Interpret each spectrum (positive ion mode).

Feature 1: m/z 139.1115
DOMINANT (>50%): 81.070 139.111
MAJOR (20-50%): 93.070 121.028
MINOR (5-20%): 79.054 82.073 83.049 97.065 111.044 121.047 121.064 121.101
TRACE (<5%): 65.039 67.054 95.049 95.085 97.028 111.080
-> Ion formula C9H15O+; adduct and structure open. RT = 157 s.
Peaks: 67.054 C5H7+ (loss of C4H8O); 79.054 C6H7+ (loss of C3H8O); 81.070 C6H9+ (loss of C3H6O); 83.049 C5H7O+ (loss of C4H8); 93.070 C7H9+ (loss of C2H6O); 95.049 C6H7O+ (loss of C3H8); 95.085 C7H11+ (loss of C2H4O); 97.065 C6H9O+ (loss of C3H6); 121.101 C9H13+ (loss of H2O); 139.111 C9H15O+ (precursor)

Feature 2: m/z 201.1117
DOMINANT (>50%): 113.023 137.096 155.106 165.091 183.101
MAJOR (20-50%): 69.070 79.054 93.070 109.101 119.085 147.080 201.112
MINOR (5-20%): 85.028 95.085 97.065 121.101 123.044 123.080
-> Ion formula C10H17O4+; adduct and structure open. RT = 157 s.
Peaks: 69.070 C5H9+; 79.054 C6H7+; 85.028 C4H5O2+; 93.070 C7H9+; 95.085 C7H11+; 97.065 C6H9O+; 109.101 C8H13+ (loss of C2H4O4); 113.023 C5H5O3+ (loss of C5H12O); 119.085 C9H11+ (loss of CH6O4); 121.101 C9H13+ (loss of CH4O4); 123.044 C7H7O2+ (loss of C3H10O2); 123.080 C8H11O+ (loss of C2H6O3); 137.096 C9H13O+ (loss of CH2O2 + H2O); 147.080 C10H11O+ (loss of 3 H2O); 155.106 C9H15O2+ (loss of CH2O2); 165.091 C10H13O2+ (loss of 2 H2O); 183.101 C10H15O3+ (loss of H2O); 201.112 C10H17O4+ (precursor)

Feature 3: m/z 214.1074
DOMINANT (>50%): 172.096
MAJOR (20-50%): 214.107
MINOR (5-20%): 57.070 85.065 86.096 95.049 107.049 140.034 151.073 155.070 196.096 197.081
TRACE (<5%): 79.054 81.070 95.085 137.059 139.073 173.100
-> Ion formula C10H16NO4+; adduct and structure open. RT = 161 s.
Peaks: 57.070 C4H9+; 81.070 C6H9+; 85.065 C5H9O+; 86.096 C5H12N+; 95.049 C6H7O+; 107.049 C7H7O+; 140.034 C6H6NO3+ (loss of C4H10O); 155.070 C8H11O3+ (loss of C2H5NO); 172.096 C8H14NO3+ (loss of C2H2O); 196.096 C10H14NO3+ (loss of H2O); 197.081 C10H13O4+ (loss of NH3); 214.107 C10H16NO4+ (precursor)

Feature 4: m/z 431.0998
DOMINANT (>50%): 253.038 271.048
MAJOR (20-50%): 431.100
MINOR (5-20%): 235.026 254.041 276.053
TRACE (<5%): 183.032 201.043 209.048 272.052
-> Unknown. RT = 161 s

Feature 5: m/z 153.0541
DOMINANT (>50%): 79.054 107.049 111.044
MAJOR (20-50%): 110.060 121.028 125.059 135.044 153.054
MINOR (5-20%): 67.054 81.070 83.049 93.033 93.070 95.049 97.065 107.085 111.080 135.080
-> Ion formula C8H9O3+; adduct and structure open. RT = 162 s.
Peaks: 67.054 C5H7+ (loss of C3H2O3); 79.054 C6H7+ (loss of C2H2O3); 81.070 C6H9+ (loss of C2O3); 83.049 C5H7O+ (loss of C3H2O2); 93.033 C6H5O+ (loss of C2H4O2); 95.049 C6H7O+ (loss of C2H2O2); 97.065 C6H9O+ (loss of C2O2); 107.049 C7H7O+ (loss of CH2O2); 111.044 C6H7O2+ (loss of C2H2O); 121.028 C7H5O2+ (loss of CH4O); 125.059 C7H9O2+ (loss of CO); 135.044 C8H7O2+ (loss of H2O); 153.054 C8H9O3+ (precursor)

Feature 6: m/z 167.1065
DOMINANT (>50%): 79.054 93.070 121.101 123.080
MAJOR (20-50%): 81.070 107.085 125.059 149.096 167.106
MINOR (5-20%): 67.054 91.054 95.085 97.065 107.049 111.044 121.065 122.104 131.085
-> Ion formula C10H15O2+; adduct and structure open. RT = 162 s.
Peaks: 67.054 C5H7+; 79.054 C6H7+ (loss of C4H8O2); 81.070 C6H9+ (loss of C4H6O2); 91.054 C7H7+ (loss of C3H8O2); 93.070 C7H9+ (loss of C3H6O2); 95.085 C7H11+ (loss of C3H4O2); 97.065 C6H9O+ (loss of C4H6O); 107.049 C7H7O+ (loss of C3H8O); 107.085 C8H11+ (loss of C2H4O2); 111.044 C6H7O2+ (loss of C4H8); 121.065 C8H9O+ (loss of C2H6O); 121.101 C9H13+ (loss of CH2O2); 123.080 C8H11O+ (loss of C2H4O); 125.059 C7H9O2+ (loss of C3H6); 131.085 C10H11+ (loss of 2 H2O); 149.096 C10H13O+ (loss of H2O); 167.106 C10H15O2+ (precursor)

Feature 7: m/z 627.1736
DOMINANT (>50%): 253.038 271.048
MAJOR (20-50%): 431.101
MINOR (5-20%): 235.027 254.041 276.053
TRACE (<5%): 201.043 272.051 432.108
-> Unknown. RT = 162 s

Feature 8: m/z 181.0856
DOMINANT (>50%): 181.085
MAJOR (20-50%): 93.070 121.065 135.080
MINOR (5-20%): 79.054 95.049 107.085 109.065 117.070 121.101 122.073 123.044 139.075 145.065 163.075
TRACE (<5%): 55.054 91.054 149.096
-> Ion formula C10H13O3+; adduct and structure open. RT = 163 s.
Peaks: 55.054 C4H7+; 79.054 C6H7+; 91.054 C7H7+ (loss of C3H6O3); 93.070 C7H9+ (loss of C3H4O3); 95.049 C6H7O+ (loss of C4H6O2); 107.085 C8H11+ (loss of C2H2O3); 109.065 C7H9O+ (loss of C3H4O2); 117.070 C9H9+ (loss of CH2O2 + H2O); 121.065 C8H9O+ (loss of C2H4O2); 122.073 C8H10O+•; 123.044 C7H7O2+ (loss of C3H6O); 135.080 C9H11O+ (loss of CH2O2); 139.075 C8H11O2+ (loss of C2H2O); 145.065 C10H9O+ (loss of 2 H2O); 163.075 C10H11O2+ (loss of H2O); 181.085 C10H13O3+ (precursor)

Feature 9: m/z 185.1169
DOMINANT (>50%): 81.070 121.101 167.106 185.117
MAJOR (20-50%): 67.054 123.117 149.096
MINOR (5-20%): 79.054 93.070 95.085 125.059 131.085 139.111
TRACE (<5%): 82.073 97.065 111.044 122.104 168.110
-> Ion formula C10H17O3+; adduct and structure open. RT = 163 s.
Peaks: 67.054 C5H7+; 79.054 C6H7+; 81.070 C6H9+; 93.070 C7H9+ (loss of C3H8O3); 95.085 C7H11+ (loss of C3H6O3); 121.101 C9H13+ (loss of CH2O2 + H2O); 123.117 C9H15+ (loss of CH2O3); 125.059 C7H9O2+ (loss of C3H8O); 131.085 C10H11+ (loss of 3 H2O); 139.111 C9H15O+ (loss of CH2O2); 149.096 C10H13O+ (loss of 2 H2O); 167.106 C10H15O2+ (loss of H2O); 185.117 C10H17O3+ (precursor)

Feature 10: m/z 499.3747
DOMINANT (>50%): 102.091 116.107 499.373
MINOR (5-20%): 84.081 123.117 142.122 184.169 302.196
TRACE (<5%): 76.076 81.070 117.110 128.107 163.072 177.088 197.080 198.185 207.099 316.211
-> Likely formula C27H50N2O6 ([M+H]+, ion C27H51N2O6+). RT = 164 s.
Peaks: 81.070 C6H9+; 84.081 C5H10N+; 102.091 C5H12NO+; 116.107 C6H14NO+; 123.117 C9H15+; 128.107 C7H14NO+; 142.122 C8H16NO+; 184.169 C11H22NO+; 302.196 C15H28NO5+; 499.373 C27H51N2O6+ (precursor)

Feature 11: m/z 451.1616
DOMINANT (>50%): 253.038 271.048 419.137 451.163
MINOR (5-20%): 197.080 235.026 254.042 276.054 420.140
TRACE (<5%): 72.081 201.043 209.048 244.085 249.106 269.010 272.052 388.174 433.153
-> No confident match or formula. RT = 164 s

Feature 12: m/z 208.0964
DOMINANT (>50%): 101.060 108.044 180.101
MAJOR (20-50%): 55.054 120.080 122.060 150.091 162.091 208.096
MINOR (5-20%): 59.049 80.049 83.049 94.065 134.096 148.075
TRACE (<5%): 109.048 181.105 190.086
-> Ion formula C11H14NO3+; adduct and structure open. RT = 165 s.
Peaks: 55.054 C4H7+; 59.049 C3H7O+; 80.049 C5H6N+; 83.049 C5H7O+; 94.065 C6H8N+; 101.060 C5H9O2+; 108.044 C6H6NO+; 120.080 C8H10N+ (loss of C3H4O3); 122.060 C7H8NO+ (loss of C4H6O2); 134.096 C9H12N+ (loss of C2H2O3); 148.075 C9H10NO+ (loss of C2H4O2); 150.091 C9H12NO+ (loss of C2H2O2); 162.091 C10H12NO+ (loss of CH2O2); 180.101 C10H14NO2+ (loss of CO); 208.096 C11H14NO3+ (precursor)

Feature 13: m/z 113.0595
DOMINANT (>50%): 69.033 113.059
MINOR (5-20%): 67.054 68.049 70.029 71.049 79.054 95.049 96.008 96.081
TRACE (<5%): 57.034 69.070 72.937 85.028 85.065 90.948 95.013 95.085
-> Ion formula C6H9O2+; adduct and structure open. RT = 165 s.
Peaks: 57.034 C3H5O+ (loss of C3H4O); 67.054 C5H7+ (loss of CH2O2); 69.033 C4H5O+ (loss of C2H4O); 69.070 C5H9+ (loss of CO2); 71.049 C4H7O+ (loss of C2H2O); 85.065 C5H9O+ (loss of CO); 95.049 C6H7O+ (loss of H2O); 113.059 C6H9O2+ (precursor)
Structure candidates for C6H10O3 [M+H-H2O]+, most likely first: 0.14 (Hydroxyethyl)methacrylate, C=C(C)C(=O)OCCO; 0.86 other

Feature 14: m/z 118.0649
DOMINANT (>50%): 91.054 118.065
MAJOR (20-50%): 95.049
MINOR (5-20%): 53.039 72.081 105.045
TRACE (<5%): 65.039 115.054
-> Ion formula C8H8N+; adduct and structure open. RT = 167 s.
Peaks: 53.039 C4H5+ (loss of C4H3N); 91.054 C7H7+ (loss of HCN)

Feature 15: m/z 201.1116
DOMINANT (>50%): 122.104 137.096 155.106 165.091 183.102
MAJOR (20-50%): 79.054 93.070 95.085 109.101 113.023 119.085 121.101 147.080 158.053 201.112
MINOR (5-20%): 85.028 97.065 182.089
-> Ion formula C10H17O4+; adduct and structure open. RT = 168 s.
Peaks: 79.054 C6H7+; 85.028 C4H5O2+; 93.070 C7H9+; 95.085 C7H11+; 97.065 C6H9O+; 109.101 C8H13+ (loss of C2H4O4); 113.023 C5H5O3+ (loss of C5H12O); 119.085 C9H11+ (loss of CH6O4); 121.101 C9H13+ (loss of CH4O4); 137.096 C9H13O+ (loss of CH2O2 + H2O); 147.080 C10H11O+ (loss of 3 H2O); 155.106 C9H15O2+ (loss of CH2O2); 165.091 C10H13O2+ (loss of 2 H2O); 183.102 C10H15O3+ (loss of H2O); 201.112 C10H17O4+ (precursor)

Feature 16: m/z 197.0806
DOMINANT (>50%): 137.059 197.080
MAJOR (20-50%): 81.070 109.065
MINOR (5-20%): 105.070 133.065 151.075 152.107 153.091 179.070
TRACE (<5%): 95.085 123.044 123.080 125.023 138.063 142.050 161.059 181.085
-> Level 3: related to the [M+H]+ ion of Terrein, CCCC1CC(=O)C(=O)C1=O, with +C2H2O (+42.0106 Da). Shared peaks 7, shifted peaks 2. Ion C10H13O4+, neutral C10H12O4. The link is tentative. RT = 169 s.
Peaks: 81.070 C6H9+; 109.065 C7H9O+ (loss of C3H4O3); 123.080 C8H11O+ (loss of C2H2O3); 133.065 C9H9O+ (loss of CH2O2 + H2O); 137.059 C8H9O2+ (loss of C2H4O2); 151.075 C9H11O2+ (loss of CH2O2); 161.059 C10H9O2+ (loss of 2 H2O); 179.070 C10H11O3+ (loss of H2O); 197.080 C10H13O4+ (precursor)

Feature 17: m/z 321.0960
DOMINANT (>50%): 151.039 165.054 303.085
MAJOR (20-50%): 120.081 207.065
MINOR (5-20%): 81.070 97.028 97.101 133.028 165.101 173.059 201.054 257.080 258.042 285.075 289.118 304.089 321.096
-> Best formula C16H16O7 as [M+H]+; not identified further. RT = 172 s.
Peaks: 81.070 C6H9+; 97.028 C5H5O2+; 133.028 C8H5O2+; 151.039 C8H7O3+; 165.054 C9H9O3+; 173.059 C11H9O2+; 201.054 C12H9O3+; 207.065 C11H11O4+; 257.080 C15H13O4+ (loss of CH2O2 + H2O); 285.075 C16H13O5+ (loss of 2 H2O); 303.085 C16H15O6+ (loss of H2O); 321.096 C16H17O7+ (precursor)

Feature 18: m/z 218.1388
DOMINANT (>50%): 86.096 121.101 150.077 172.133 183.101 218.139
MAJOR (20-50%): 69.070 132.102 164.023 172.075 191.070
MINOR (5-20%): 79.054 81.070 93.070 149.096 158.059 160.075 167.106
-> Ion formula C10H20NO4+; adduct and structure open. Likely class: Carboxylic acids and derivatives. RT = 172 s.
Peaks: 69.070 C5H9+; 79.054 C6H7+; 81.070 C6H9+; 86.096 C5H12N+; 93.070 C7H9+; 121.101 C9H13+ (loss of CH7NO4); 132.102 C6H14NO2+ (loss of C4H6O2); 172.133 C9H18NO2+ (loss of CH2O2); 183.101 C10H15O3+ (loss of H2O + NH3); 218.139 C10H20NO4+ (precursor)

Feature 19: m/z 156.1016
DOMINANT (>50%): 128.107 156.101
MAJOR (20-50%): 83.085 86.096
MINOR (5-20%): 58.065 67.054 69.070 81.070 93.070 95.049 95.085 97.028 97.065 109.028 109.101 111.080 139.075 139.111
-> Formula C8H13NO2, ion [M+H]+. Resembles Bemegride (CCC1(C)CC(=O)NC(=O)C1) but not peak for peak; possibly an isomer. Belongs to Piperidines. RT = 172 s.
Peaks: 67.054 C5H7+ (loss of C3H7NO2); 69.070 C5H9+ (loss of C3H5NO2); 83.085 C6H11+ (loss of C2H3NO2); 86.096 C5H12N+ (loss of C3H2O2); 93.070 C7H9+ (loss of CH5NO2); 97.065 C6H9O+ (loss of C2H5NO); 111.080 C7H11O+ (loss of CH3NO); 128.107 C7H14NO+ (loss of CO); 139.075 C8H11O2+ (loss of NH3); 156.101 C8H14NO2+ (precursor)

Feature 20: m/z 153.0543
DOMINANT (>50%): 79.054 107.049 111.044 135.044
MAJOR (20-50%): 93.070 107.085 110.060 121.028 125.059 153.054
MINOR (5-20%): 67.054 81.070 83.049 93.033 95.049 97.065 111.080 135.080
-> Ion formula C8H9O3+; adduct and structure open. RT = 173 s.
Peaks: 67.054 C5H7+ (loss of C3H2O3); 79.054 C6H7+ (loss of C2H2O3); 81.070 C6H9+ (loss of C2O3); 83.049 C5H7O+ (loss of C3H2O2); 93.033 C6H5O+ (loss of C2H4O2); 95.049 C6H7O+ (loss of C2H2O2); 97.065 C6H9O+ (loss of C2O2); 107.049 C7H7O+ (loss of CH2O2); 111.044 C6H7O2+ (loss of C2H2O); 121.028 C7H5O2+ (loss of CH4O); 125.059 C7H9O2+ (loss of CO); 135.044 C8H7O2+ (loss of H2O); 153.054 C8H9O3+ (precursor)

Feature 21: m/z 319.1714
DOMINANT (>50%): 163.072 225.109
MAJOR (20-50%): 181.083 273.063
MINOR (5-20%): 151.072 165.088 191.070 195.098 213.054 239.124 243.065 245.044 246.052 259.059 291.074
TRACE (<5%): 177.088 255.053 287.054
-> Not annotated. RT = 175 s

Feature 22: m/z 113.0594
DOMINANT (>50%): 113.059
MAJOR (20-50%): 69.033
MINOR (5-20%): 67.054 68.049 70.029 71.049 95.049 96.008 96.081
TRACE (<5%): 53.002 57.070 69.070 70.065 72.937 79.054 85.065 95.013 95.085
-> Ion formula C6H9O2+; adduct and structure open. RT = 177 s.
Peaks: 53.002 C3HO+ (loss of C3H8O); 57.070 C4H9+ (loss of C2O2); 67.054 C5H7+ (loss of CH2O2); 69.033 C4H5O+ (loss of C2H4O); 69.070 C5H9+ (loss of CO2); 71.049 C4H7O+ (loss of C2H2O); 85.065 C5H9O+ (loss of CO); 95.049 C6H7O+ (loss of H2O); 113.059 C6H9O2+ (precursor)
Structure candidates for C6H10O3 [M+H-H2O]+, most likely first: 0.14 (Hydroxyethyl)methacrylate, C=C(C)C(=O)OCCO; 0.86 other

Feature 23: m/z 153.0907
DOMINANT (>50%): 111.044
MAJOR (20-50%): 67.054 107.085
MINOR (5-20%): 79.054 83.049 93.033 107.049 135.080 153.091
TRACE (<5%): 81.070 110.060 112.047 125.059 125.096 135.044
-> Ion formula C9H13O2+; adduct and structure open. RT = 178 s.
Peaks: 67.054 C5H7+ (loss of C4H6O2); 79.054 C6H7+ (loss of C3H6O2); 81.070 C6H9+ (loss of C3H4O2); 83.049 C5H7O+ (loss of C4H6O); 93.033 C6H5O+ (loss of C3H8O); 107.049 C7H7O+ (loss of C2H6O); 107.085 C8H11+ (loss of CH2O2); 111.044 C6H7O2+ (loss of C3H6); 135.080 C9H11O+ (loss of H2O); 153.091 C9H13O2+ (precursor)

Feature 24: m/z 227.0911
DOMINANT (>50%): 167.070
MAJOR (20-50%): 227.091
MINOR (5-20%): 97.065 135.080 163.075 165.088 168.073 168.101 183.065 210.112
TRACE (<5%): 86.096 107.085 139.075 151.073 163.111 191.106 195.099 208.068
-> Likely formula C11H14O5 ([M+H]+, ion C11H15O5+). RT = 180 s.
Peaks: 97.065 C6H9O+; 135.080 C9H11O+ (loss of C2H4O4); 163.075 C10H11O2+ (loss of CH2O2 + H2O); 167.070 C9H11O3+ (loss of C2H4O2); 183.065 C9H11O4+ (loss of C2H4O); 227.091 C11H15O5+ (precursor)

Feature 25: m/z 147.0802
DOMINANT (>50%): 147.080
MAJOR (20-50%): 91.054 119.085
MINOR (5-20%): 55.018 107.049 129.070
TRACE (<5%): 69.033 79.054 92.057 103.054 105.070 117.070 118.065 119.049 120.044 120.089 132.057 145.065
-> Ion formula C10H11O+; adduct and structure open. RT = 185 s.
Peaks: 55.018 C3H3O+ (loss of C7H8); 79.054 C6H7+ (loss of C4H4O); 91.054 C7H7+ (loss of C3H4O); 103.054 C8H7+ (loss of C2H4O); 105.070 C8H9+ (loss of C2H2O); 107.049 C7H7O+ (loss of C3H4); 117.070 C9H9+ (loss of CH2O); 119.049 C8H7O+ (loss of C2H4); 119.085 C9H11+ (loss of CO); 129.070 C10H9+ (loss of H2O); 147.080 C10H11O+ (precursor)

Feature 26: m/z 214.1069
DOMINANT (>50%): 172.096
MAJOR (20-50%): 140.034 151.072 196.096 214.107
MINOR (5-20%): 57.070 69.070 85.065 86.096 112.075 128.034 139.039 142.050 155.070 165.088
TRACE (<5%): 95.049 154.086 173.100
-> Likely formula C10H15NO4 ([M+H]+, ion C10H16NO4+). RT = 185 s.
Peaks: 57.070 C4H9+; 69.070 C5H9+; 85.065 C5H9O+; 86.096 C5H12N+; 112.075 C6H10NO+; 128.034 C5H6NO3+ (loss of C5H10O); 139.039 C7H7O3+ (loss of C3H9NO); 140.034 C6H6NO3+ (loss of C4H10O); 142.050 C6H8NO3+ (loss of C4H8O); 154.086 C8H12NO2+ (loss of C2H4O2); 155.070 C8H11O3+ (loss of C2H5NO); 172.096 C8H14NO3+ (loss of C2H2O); 196.096 C10H14NO3+ (loss of H2O); 214.107 C10H16NO4+ (precursor)

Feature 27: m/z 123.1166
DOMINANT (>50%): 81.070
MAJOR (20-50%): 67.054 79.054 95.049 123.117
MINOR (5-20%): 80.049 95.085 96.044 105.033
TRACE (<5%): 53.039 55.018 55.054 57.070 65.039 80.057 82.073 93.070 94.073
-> Ion formula C9H15+; adduct and structure open. RT = 188 s.
Peaks: 67.054 C5H7+ (loss of C4H8); 79.054 C6H7+ (loss of C3H8); 81.070 C6H9+ (loss of C3H6); 95.085 C7H11+ (loss of C2H4); 123.117 C9H15+ (precursor)

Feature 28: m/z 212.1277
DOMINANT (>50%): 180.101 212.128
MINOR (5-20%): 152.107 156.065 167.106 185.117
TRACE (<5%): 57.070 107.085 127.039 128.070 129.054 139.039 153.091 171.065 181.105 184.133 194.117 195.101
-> Ion formula C11H18NO3+; adduct and structure open. RT = 192 s.
Peaks: 57.070 C4H9+; 127.039 C6H7O3+ (loss of C5H11N); 128.070 C6H10NO2+ (loss of C5H8O); 129.054 C6H9O3+ (loss of C5H9N); 139.039 C7H7O3+ (loss of C4H11N); 152.107 C9H14NO+ (loss of C2H4O2); 156.065 C7H10NO3+ (loss of C4H8); 167.106 C10H15O2+ (loss of CH3NO); 180.101 C10H14NO2+ (loss of CH4O); 184.133 C10H18NO2+ (loss of CO); 185.117 C10H17O3+ (loss of HCN); 194.117 C11H16NO2+ (loss of H2O); 195.101 C11H15O3+ (loss of NH3); 212.128 C11H18NO3+ (precursor)

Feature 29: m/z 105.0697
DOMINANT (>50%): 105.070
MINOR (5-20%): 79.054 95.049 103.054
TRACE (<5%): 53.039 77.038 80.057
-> Ion formula C8H9+; adduct and structure open. RT = 192 s.
Peaks: 53.039 C4H5+ (loss of C4H4); 79.054 C6H7+ (loss of C2H2); 105.070 C8H9+ (precursor)

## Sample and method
Instrument: Q Exactive
Study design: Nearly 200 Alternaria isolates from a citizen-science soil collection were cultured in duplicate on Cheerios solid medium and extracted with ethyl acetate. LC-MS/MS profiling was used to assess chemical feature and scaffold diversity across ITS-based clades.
Run type: pooled QC
Method: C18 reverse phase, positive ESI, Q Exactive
Dataset: Chemical and Genetic Fungal Diversity
